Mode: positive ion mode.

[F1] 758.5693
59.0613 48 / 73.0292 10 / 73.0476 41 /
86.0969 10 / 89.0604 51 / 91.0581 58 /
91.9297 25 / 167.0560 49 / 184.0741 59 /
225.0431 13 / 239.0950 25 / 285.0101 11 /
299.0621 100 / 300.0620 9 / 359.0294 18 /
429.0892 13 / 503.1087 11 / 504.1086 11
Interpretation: Lipid: PC 34:2 (C42H80NO8P, [M+H]+). It comes off at 210 s.
Peaks: 73.0292 = C3H5O2+ | 86.0969 = C5H12N+

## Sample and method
Organism: Homo sapiens
Mass spectrometer: Q-Exactive
Preparation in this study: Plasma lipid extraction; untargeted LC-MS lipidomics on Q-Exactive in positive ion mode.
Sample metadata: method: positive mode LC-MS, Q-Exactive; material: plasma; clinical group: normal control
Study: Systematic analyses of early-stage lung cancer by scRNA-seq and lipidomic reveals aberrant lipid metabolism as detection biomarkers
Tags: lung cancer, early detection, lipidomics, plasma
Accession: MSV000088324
